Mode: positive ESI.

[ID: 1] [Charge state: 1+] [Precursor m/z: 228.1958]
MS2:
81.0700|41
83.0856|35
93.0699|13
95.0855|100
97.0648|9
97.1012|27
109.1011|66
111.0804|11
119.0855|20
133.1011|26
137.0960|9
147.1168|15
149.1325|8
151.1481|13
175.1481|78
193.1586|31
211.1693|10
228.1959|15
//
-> Ion formula C13H26NO2+; adduct and structure open. Class: Fatty Acyls. Confidence 1.00. Elutes at 565 s.
Assigned peaks: 228.1959 = precursor; 211.1693 = C13H23O2+ (loss of NH3); 193.1586 = C13H21O+ (loss of H2O + NH3); 175.1481 = C13H19+ (loss of 2 H2O + NH3); 151.1481 = C11H19+ (loss of C2H7NO2); 149.1325 = C11H17+ (loss of C2H9NO2); 147.1168 = C11H15+ (loss of C2H11NO2); 133.1011 = C10H13+ (loss of C3H13NO2); 119.0855 = C9H11+; 111.0804 = C7H11O+; 109.1011 = C8H13+; 97.1012 = C7H13+; 97.0648 = C6H9O+; 95.0855 = C7H11+; 93.0699 = C7H9+; 83.0856 = C6H11+; 81.0700 = C6H9+

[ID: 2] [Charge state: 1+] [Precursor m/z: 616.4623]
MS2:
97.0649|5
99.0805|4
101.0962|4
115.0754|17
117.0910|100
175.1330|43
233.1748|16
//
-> [M+NH4]+ of C30H62O11: PPG (10), CC(O)COC(C)COC(C)COC(C)COC(C)COC(C)COC(C)COC(C)COC(C)COC(C)CO, or an isomer much like it. Class: Organooxygen compounds. Confidence 0.95. Elutes at 556 s.
Assigned peaks: 233.1748 = C12H25O4+; 175.1330 = C9H19O3+; 117.0910 = C6H13O2+; 115.0754 = C6H11O2+; 101.0962 = C6H13O+; 99.0805 = C6H11O+; 97.0649 = C6H9O+
Possible structures for C30H62O11 [M+NH4]+ (probability): PPG (10), CC(O)COC(C)COC(C)COC(C)COC(C)COC(C)COC(C)COC(C)COC(C)COC(C)CO: 48%; CC(O)COC(C)COC(C)COC(C)COC(C)COCC(C)OCC(C)OCC(C)OCC(C)OCC(C)O: 10%; something else: 42%

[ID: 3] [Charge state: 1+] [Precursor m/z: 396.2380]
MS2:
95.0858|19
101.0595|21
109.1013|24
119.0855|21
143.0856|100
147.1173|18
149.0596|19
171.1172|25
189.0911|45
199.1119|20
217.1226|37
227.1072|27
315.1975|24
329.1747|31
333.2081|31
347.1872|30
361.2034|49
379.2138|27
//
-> C21H34NO6+; most likely C21H30O6 as [M+NH4]+. No structure assigned. Confidence 0.95. Elutes at 567 s.
Assigned peaks: 329.1747 = C20H25O4+ (loss of CH9NO2); 217.1226 = C14H17O2+; 199.1119 = C14H15O+; 189.0911 = C12H13O2+; 171.1172 = C13H15+; 149.0596 = C9H9O2+; 147.1173 = C11H15+; 143.0856 = C11H11+; 119.0855 = C9H11+; 109.1013 = C8H13+; 101.0595 = C5H9O2+; 95.0858 = C7H11+

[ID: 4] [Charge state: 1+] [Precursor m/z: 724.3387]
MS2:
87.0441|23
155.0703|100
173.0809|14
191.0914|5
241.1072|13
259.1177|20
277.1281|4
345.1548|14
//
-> C32H54NO17+; most likely C32H50O17 as [M+NH4]+. No structure assigned. Confidence 1.00. Elutes at 567 s.
Assigned peaks: 345.1548 = C16H25O8+; 259.1177 = C12H19O6+; 241.1072 = C12H17O5+; 191.0914 = C8H15O5+; 173.0809 = C8H13O4+; 155.0703 = C8H11O3+; 87.0441 = C4H7O2+
Possible structures for C32H50O17 [M+NH4]+ (probability): CC(O)CC(=O)OC(C)CC(=O)OC(C)CC(=O)OC(C)CC(=O)OC(C)CC(=O)OC(C)CC(=O)OC(C)CC(=O)OC(C)CC(=O)O (in silico): 24%; something else: 76%

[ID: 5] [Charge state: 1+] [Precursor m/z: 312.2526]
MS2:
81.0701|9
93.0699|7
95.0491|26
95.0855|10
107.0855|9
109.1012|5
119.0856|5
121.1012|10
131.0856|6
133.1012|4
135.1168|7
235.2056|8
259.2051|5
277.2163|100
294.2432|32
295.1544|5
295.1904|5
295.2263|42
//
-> Ion formula C18H34NO3+; adduct and structure open. Confidence 1.00. Elutes at 557 s.
Assigned peaks: 295.2263 = C18H31O3+ (loss of NH3); 294.2432 = C18H32NO2+ (loss of H2O); 277.2163 = C18H29O2+ (loss of H2O + NH3); 259.2051 = C18H27O+ (loss of 2 H2O + NH3); 235.2056 = C16H27O+ (loss of C2H7NO2); 135.1168 = C10H15+; 133.1012 = C10H13+; 131.0856 = C10H11+; 121.1012 = C9H13+; 119.0856 = C9H11+; 109.1012 = C8H13+; 107.0855 = C8H11+; 95.0855 = C7H11+; 95.0491 = C6H7O+; 93.0699 = C7H9+; 81.0701 = C6H9+

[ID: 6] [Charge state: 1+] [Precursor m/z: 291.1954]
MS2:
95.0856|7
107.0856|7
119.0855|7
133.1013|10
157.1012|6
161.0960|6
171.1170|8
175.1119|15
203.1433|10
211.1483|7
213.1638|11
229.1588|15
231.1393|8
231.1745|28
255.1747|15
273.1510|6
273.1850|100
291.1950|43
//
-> C18H27O3+; most likely C18H26O3 as [M+H]+. No structure assigned. Confidence 0.97. Elutes at 556 s.
Assigned peaks: 291.1950 = precursor; 273.1850 = C18H25O2+ (loss of H2O); 255.1747 = C18H23O+ (loss of 2 H2O); 231.1745 = C16H23O+ (loss of C2H4O2); 229.1588 = C16H21O+ (loss of C2H6O2); 213.1638 = C16H21+ (loss of C2H6O3); 211.1483 = C16H19+ (loss of C2H8O3); 203.1433 = C14H19O+ (loss of C4H8O2); 175.1119 = C12H15O+; 171.1170 = C13H15+; 161.0960 = C11H13O+; 157.1012 = C12H13+; 133.1013 = C10H13+; 119.0855 = C9H11+; 107.0856 = C8H11+; 95.0856 = C7H11+

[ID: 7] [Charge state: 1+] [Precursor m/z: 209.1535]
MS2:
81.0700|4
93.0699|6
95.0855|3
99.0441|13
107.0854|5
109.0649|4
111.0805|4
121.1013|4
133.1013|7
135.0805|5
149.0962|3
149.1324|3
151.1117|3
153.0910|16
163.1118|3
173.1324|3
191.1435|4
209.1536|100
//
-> Ion formula C13H21O2+; adduct and structure open. Confidence 1.00. Elutes at 559 s.
Assigned peaks: 209.1536 = precursor; 191.1435 = C13H19O+ (loss of H2O); 173.1324 = C13H17+ (loss of 2 H2O); 163.1118 = C11H15O+ (loss of C2H6O); 153.0910 = C9H13O2+ (loss of C4H8); 151.1117 = C10H15O+ (loss of C3H6O); 149.1324 = C11H17+ (loss of C2H4O2); 149.0962 = C10H13O+ (loss of C3H8O); 135.0805 = C9H11O+ (loss of C4H10O); 133.1013 = C10H13+ (loss of C3H8O2); 121.1013 = C9H13+ (loss of C4H8O2); 111.0805 = C7H11O+ (loss of C6H10O); 109.0649 = C7H9O+; 107.0854 = C8H11+; 99.0441 = C5H7O2+; 95.0855 = C7H11+; 93.0699 = C7H9+; 81.0700 = C6H9+

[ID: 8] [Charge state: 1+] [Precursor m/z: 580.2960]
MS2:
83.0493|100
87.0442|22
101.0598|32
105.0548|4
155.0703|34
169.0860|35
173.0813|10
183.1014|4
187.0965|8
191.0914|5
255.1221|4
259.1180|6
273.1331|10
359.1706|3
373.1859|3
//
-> C26H46NO13+; most likely C26H42O13 as [M+NH4]+. No structure assigned. Confidence 0.99. Elutes at 555 s.
Assigned peaks: 273.1331 = C13H21O6+; 259.1180 = C12H19O6+; 255.1221 = C13H19O5+; 191.0914 = C8H15O5+; 187.0965 = C9H15O4+; 183.1014 = C10H15O3+; 173.0813 = C8H13O4+; 169.0860 = C9H13O3+; 155.0703 = C8H11O3+; 101.0598 = C5H9O2+; 87.0442 = C4H7O2+; 83.0493 = C5H7O+

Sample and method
Source given for the study: environmental samples
Mass spectrometer: Q Exactive
Study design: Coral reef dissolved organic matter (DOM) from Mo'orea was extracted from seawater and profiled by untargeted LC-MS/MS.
Method: Q Exactive LC-MS/MS, PPL extract
Material: seawater DOM (PPL extract)
Setting: coral reef, Mo'orea
Study: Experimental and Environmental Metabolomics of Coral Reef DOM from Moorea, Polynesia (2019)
